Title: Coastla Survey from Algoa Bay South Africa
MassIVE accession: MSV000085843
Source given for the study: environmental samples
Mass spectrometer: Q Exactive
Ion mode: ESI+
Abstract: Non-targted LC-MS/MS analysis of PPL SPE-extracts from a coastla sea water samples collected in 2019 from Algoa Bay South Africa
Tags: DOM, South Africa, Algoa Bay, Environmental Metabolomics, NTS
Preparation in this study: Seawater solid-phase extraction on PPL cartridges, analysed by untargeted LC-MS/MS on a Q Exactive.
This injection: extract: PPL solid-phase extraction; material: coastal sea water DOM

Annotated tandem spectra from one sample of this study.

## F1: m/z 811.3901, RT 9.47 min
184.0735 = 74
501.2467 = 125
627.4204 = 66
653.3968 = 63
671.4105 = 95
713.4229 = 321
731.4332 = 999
No confident match or formula.

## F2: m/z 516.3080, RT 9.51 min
86.0969 = 171 C5H12N+
104.1073 = 326 C5H14NO+
124.9998 = 79 C2H6O4P+
184.0731 = 999 C5H15NO4P+
516.3080 = 57 C26H47NO7P+ (precursor)
Lipid: LPC 18:4 (C26H46NO7P, [M+H]+).

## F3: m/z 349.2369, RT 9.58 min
81.0704 = 220 C6H9+
91.0547 = 251 C7H7+
93.0703 = 314 C7H9+
95.0860 = 231 C7H11+
105.0702 = 267 C8H9+
107.0858 = 205 C8H11+
119.0857 = 314 C9H11+
121.1013 = 234 C9H13+
131.0856 = 372 C10H11+
133.1012 = 333 C10H13+
145.1011 = 351 C11H13+
159.1167 = 330 C12H15+ (loss of C9H18O4)
173.1324 = 374 C13H17+ (loss of C8H16O4)
215.1793 = 999 C16H23+ (loss of C5H10O4)
229.1949 = 380 C17H25+ (loss of C4H8O4)
239.1793 = 501 C18H23+ (loss of C3H10O4)
257.1897 = 643 C18H25O+ (loss of C3H8O3)
349.2365 = 304 C21H33O4+ (precursor)
Ion formula C21H33O4+; adduct and structure open.

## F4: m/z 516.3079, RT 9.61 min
86.0969 = 236 C5H12N+
104.1073 = 792 C5H14NO+
124.9999 = 95 C2H6O4P+
184.0733 = 999 C5H15NO4P+
413.2660 = 143 C19H42O7P+ (loss of C7H5N)
498.2982 = 67 C26H45NO6P+ (loss of H2O)
516.3085 = 117 C26H47NO7P+ (precursor)
Level 3: LPC 18:4 | C26H46NO7P | [M+H]+.

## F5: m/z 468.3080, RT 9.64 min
86.0969 = 185 C5H12N+
104.1072 = 749 C5H14NO+
124.9998 = 83 C2H6O4P+
184.0731 = 999 C5H15NO4P+
450.2974 = 66
468.3080 = 127 C22H47NO7P+ (precursor)
Fragments are those of a lysophosphatidylcholine. Mass fits LPC 14:0, C22H46NO7P, as [M+H]+.

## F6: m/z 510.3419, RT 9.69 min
86.0970 = 42 C5H12N+
104.1074 = 999 C5H14NO+
132.1020 = 189 C6H14NO2+
510.3424 = 679 C28H48NO7+ (precursor)
Ion formula C28H48NO7+; adduct and structure open.

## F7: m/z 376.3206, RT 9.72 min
79.0548 = 82 C6H7+
81.0704 = 422 C6H9+
86.0605 = 74 C4H8NO+
87.0445 = 174 C4H7O2+
93.0703 = 151 C7H9+
95.0859 = 400 C7H11+
104.0709 = 635 C4H10NO2+
107.0858 = 171 C8H11+
109.1014 = 412 C8H13+
116.0707 = 60 C5H10NO2+
121.1013 = 138 C9H13+
123.1169 = 210 C9H15+
135.1168 = 280 C10H15+
149.1324 = 430 C11H17+
163.1479 = 49 C12H19+
172.1330 = 555 C9H18NO2+
205.1950 = 55 C15H25+ (loss of C9H17NO2)
376.3206 = 999 C24H42NO2+ (precursor)
Ion C24H42NO2+, likely [M+H]+ of C24H41NO2; structure open.

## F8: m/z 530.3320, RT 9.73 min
81.0704 = 511 C6H9+
91.0546 = 445 C7H7+
93.0702 = 495 C7H9+
95.0859 = 471 C7H11+
105.0701 = 596 C8H9+
107.0857 = 370 C8H11+
119.0856 = 635 C9H11+
121.1012 = 594 C9H13+
131.0854 = 363 C10H11+
133.1011 = 647 C10H13+
135.1167 = 449 C10H15+
147.1166 = 617 C11H15+
159.1167 = 482 C12H15+
161.1323 = 999 C12H17+
171.1166 = 459 C13H15+
175.1479 = 711 C13H19+
241.1947 = 990 C18H25+
259.2052 = 980 C18H27O+
Ion C27H48NO9+, likely [M+NH4]+ of C27H44O9; structure open.

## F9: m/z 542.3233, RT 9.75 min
86.0969 = 198 C5H12N+
104.1073 = 538 C5H14NO+
124.9998 = 96 C2H6O4P+
184.0731 = 999 C5H15NO4P+
524.3130 = 41
542.3237 = 74 C28H49NO7P+ (precursor)
Level 3: LPC 20:5 | C28H48NO7P | [M+H]+.

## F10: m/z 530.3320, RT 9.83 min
81.0704 = 431 C6H9+
91.0546 = 391 C7H7+
93.0703 = 409 C7H9+
95.0859 = 402 C7H11+
105.0701 = 524 C8H9+
119.0856 = 572 C9H11+
121.1012 = 483 C9H13+
131.0854 = 328 C10H11+
133.1011 = 573 C10H13+
135.1167 = 381 C10H15+
147.1167 = 572 C11H15+
159.1167 = 466 C12H15+
161.1323 = 950 C12H17+
171.1166 = 421 C13H15+
173.1324 = 351 C13H17+
175.1479 = 672 C13H19+
241.1947 = 999 C18H25+
259.2053 = 963 C18H27O+
Ion C27H48NO9+, likely [M+NH4]+ of C27H44O9; structure open.

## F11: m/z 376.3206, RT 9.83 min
79.0548 = 94 C6H7+
81.0704 = 693 C6H9+
86.0605 = 100 C4H8NO+
87.0445 = 190 C4H7O2+
93.0703 = 162 C7H9+
95.0859 = 435 C7H11+
104.0709 = 721 C4H10NO2+
107.0858 = 153 C8H11+
109.1014 = 367 C8H13+
116.0708 = 66 C5H10NO2+
121.1013 = 150 C9H13+
123.1169 = 196 C9H15+
135.1168 = 252 C10H15+
137.1324 = 101 C10H17+
149.1324 = 370 C11H17+
172.1330 = 609 C9H18NO2+
205.1950 = 52 C15H25+ (loss of C9H17NO2)
376.3206 = 999 C24H42NO2+ (precursor)
Ion C24H42NO2+, likely [M+H]+ of C24H41NO2; structure open.

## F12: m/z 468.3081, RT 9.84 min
86.0969 = 184 C5H12N+
104.1073 = 854 C5H14NO+
124.9999 = 71 C2H6O4P+
184.0732 = 999 C5H15NO4P+
365.2657 = 53
381.2605 = 51
450.2981 = 88 C22H45NO6P+ (loss of H2O)
468.3083 = 188 C22H47NO7P+ (precursor)
[M+H]+ of LPC 14:0, C22H46NO7P (rule-based lipid annotation). Branching and the place of the chain on the backbone are not determined.

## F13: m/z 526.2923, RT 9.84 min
79.0548 = 190 C6H7+
81.0704 = 149 C6H9+
91.0547 = 249 C7H7+
93.0703 = 219 C7H9+
95.0860 = 125 C7H11+
102.0553 = 181 C4H8NO2+
105.0703 = 140 C8H9+
107.0858 = 99 C8H11+
117.0701 = 100 C9H9+
119.0857 = 139 C9H11+
121.1014 = 59 C9H13+
129.0699 = 57 C10H9+
131.0856 = 124 C10H11+
133.1012 = 87 C10H13+
143.0855 = 47 C11H11+
145.1012 = 84 C11H13+
159.1167 = 48 C12H15+
385.2736 = 999 C25H37O3+ (loss of C2H8NO4P)
[M+H]+ of LPE 22:6, C27H44NO7P (rule-based lipid annotation).

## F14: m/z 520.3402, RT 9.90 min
79.0548 = 58 C6H7+
86.0969 = 124 C5H12N+
91.0546 = 73 C7H7+
93.0703 = 51 C7H9+
100.1124 = 221 C6H14N+
124.9999 = 69 C2H6O4P+
144.1018 = 174 C7H14NO2+
162.1123 = 97 C7H16NO3+
184.0731 = 999 C5H15NO4P+
236.1489 = 501
lysophosphatidylcholine; LPC 18:2; C26H50NO7P; [M+H]+.

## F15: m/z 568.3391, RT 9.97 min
86.0969 = 188 C5H12N+
104.1073 = 428 C5H14NO+
124.9999 = 86 C2H6O4P+
184.0731 = 999 C5H15NO4P+
568.3392 = 60 C30H51NO7P+ (precursor)
LPC 22:6, C30H50NO7P, [M+H]+; lysophosphatidylcholine by its class-specific fragments. The chain is known only by its carbons and double bonds.

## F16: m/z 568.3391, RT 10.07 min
86.0969 = 168 C5H12N+
104.1073 = 260 C5H14NO+
124.9999 = 80 C2H6O4P+
184.0732 = 999 C5H15NO4P+
Lipid: LPC 22:6 (C30H50NO7P, [M+H]+). Double-bond position and branching are not determined.

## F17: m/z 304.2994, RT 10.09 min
91.0547 = 492 C7H7+
212.2371 = 263 C14H30N+ (loss of C7H8)
304.2996 = 999 C21H38N+ (precursor)
Ion formula C21H38N+; adduct and structure open.

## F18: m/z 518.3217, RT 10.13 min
86.0969 = 169 C5H12N+
104.1073 = 999 C5H14NO+
146.9817 = 226 C2H5NaO4P+
162.0759 = 60
313.2734 = 155
459.2478 = 631 C21H41NaO7P+ (loss of C3H9N)
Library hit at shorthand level: LPC 16:0 | C24H50NO7P | [M+Na]+. Branching and the place of the chain on the backbone are not determined.

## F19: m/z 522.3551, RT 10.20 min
86.0969 = 116 C5H12N+
125.0000 = 61 C2H6O4P+
184.0732 = 999 C5H15NO4P+
Level 3: LPC 18:1 | C26H52NO7P | [M+H]+.

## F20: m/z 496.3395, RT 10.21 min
86.0969 = 200 C5H12N+
104.1073 = 814 C5H14NO+
124.9999 = 82 C2H6O4P+
184.0732 = 999 C5H15NO4P+
478.3289 = 82 C24H49NO6P+ (loss of H2O)
496.3392 = 162 C24H51NO7P+ (precursor)
[M+H]+ of LPC 16:0, C24H50NO7P (rule-based lipid annotation). Branching and the place of the chain on the backbone are not determined.

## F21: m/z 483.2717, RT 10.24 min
83.0861 = 118 C6H11+
97.1016 = 112 C7H13+
98.9846 = 103 H4O4P+
155.0103 = 210 C3H8O5P+
237.2209 = 42 C16H29O+
311.2578 = 999 C19H35O3+ (loss of C3H9O6P)
447.2503 = 110 C22H40O7P+ (loss of 2 H2O)
Ion C22H44O9P+, likely [M+H]+ of C22H43O9P; structure open.

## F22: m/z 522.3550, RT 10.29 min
86.0969 = 181 C5H12N+
104.1074 = 594 C5H14NO+
124.9999 = 78 C2H6O4P+
184.0733 = 999 C5H15NO4P+
504.3446 = 63 C26H51NO6P+ (loss of H2O)
522.3570 = 136 C26H53NO7P+ (precursor)
Level 3: LPC 18:1 | C26H52NO7P | [M+H]+.

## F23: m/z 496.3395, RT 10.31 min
86.0969 = 189 C5H12N+
104.1073 = 775 C5H14NO+
124.9999 = 82 C2H6O4P+
184.0732 = 999 C5H15NO4P+
478.3290 = 75 C24H49NO6P+ (loss of H2O)
496.3395 = 157 C24H51NO7P+ (precursor)
LPC 16:0, C24H50NO7P, [M+H]+; lysophosphatidylcholine by its class-specific fragments.

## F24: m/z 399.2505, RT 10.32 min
83.0861 = 259 C6H11+
98.9845 = 208 H4O4P+
101.0964 = 255 C6H13O+ (*CCOCCCC)
124.9999 = 68 C2H6O4P+
143.0103 = 185 C2H8O5P+
199.0728 = 999 C6H16O5P+
296.2945 = 119
299.1615 = 347 C12H28O6P+ (*OP(=O)(OCCOCCCC)OCCOCCCC)
399.2517 = 56 C18H40O7P+ (precursor)
Level 2: Tri(butoxyethyl)phosphate | C18H39O7P | [M+H]+ | CCCCOCCOP(=O)(OCCOCCCC)OCCOCCCC

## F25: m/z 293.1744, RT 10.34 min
107.0859 = 33 C8H11+ (loss of C9H14O4)
111.0444 = 67 C6H7O2+ (loss of C11H18O2)
149.0233 = 187 C8H5O3+ (loss of C9H20O)
149.0961 = 34 C10H13O+ (loss of C7H12O3)
153.0546 = 88 C8H9O3+ (loss of C9H16O)
163.0388 = 34 C9H7O3+ (loss of C8H18O)
163.1116 = 33 C11H15O+ (loss of C6H10O3)
173.0960 = 32 C12H13O+ (loss of C5H12O3)
181.0494 = 234 C9H9O4+ (loss of C8H16)
191.1065 = 105 C12H15O2+ (loss of C5H10O2)
195.1013 = 42 C11H15O3+ (loss of C6H10O)
209.1171 = 294 C12H17O3+ (loss of C5H8O)
219.1015 = 83 C13H15O3+ (loss of C4H10O)
237.1120 = 749 C13H17O4+ (loss of C4H8)
251.1275 = 69 C14H19O4+ (loss of C3H6)
293.1745 = 999 C17H25O4+ (precursor)
Ion C17H25O4+, likely [M+H]+ of C17H24O4; structure open.

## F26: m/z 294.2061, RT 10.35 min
161.0959 = 402 C11H13O+ (loss of C6H15NO2)
165.0545 = 220 C9H9O3+ (loss of C8H19N)
175.1116 = 103 C12H15O+ (loss of C5H13NO2)
179.1065 = 108 C11H15O2+ (loss of C6H13NO)
203.1064 = 429
221.1169 = 999 C13H17O3+ (loss of C4H11N)
Ion formula C17H28NO3+; adduct and structure open.

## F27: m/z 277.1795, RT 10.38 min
161.0960 = 182 C11H13O+ (loss of C6H12O2)
165.0546 = 66 C9H9O3+ (loss of C8H16)
175.1117 = 52 C12H15O+ (loss of C5H10O2)
179.1066 = 168 C11H15O2+ (loss of C6H10O)
203.1065 = 115 C13H15O2+ (loss of C4H10O)
219.1380 = 41 C14H19O2+ (loss of C3H6O)
221.1171 = 128 C13H17O3+ (loss of C4H8)
235.1691 = 999 C15H23O2+ (loss of C2H2O)
236.1724 = 52
277.1796 = 754 C17H25O3+ (precursor)
Ion formula C17H25O3+; adduct and structure open.

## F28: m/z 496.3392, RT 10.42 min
86.0969 = 200 C5H12N+
104.1073 = 850 C5H14NO+
124.9999 = 83 C2H6O4P+
184.0732 = 999 C5H15NO4P+
478.3288 = 79
496.3398 = 183 C24H51NO7P+ (precursor)
lysophosphatidylcholine; LPC 16:0; C24H50NO7P; [M+H]+.

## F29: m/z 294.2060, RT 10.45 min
161.0959 = 362 C11H13O+ (loss of C6H15NO2)
165.0545 = 195 C9H9O3+ (loss of C8H19N)
175.1116 = 94 C12H15O+ (loss of C5H13NO2)
179.1065 = 91 C11H15O2+ (loss of C6H13NO)
203.1065 = 412
221.1170 = 999 C13H17O3+ (loss of C4H11N)
Ion formula C17H28NO3+; adduct and structure open. Class: Benzene and substituted derivatives.
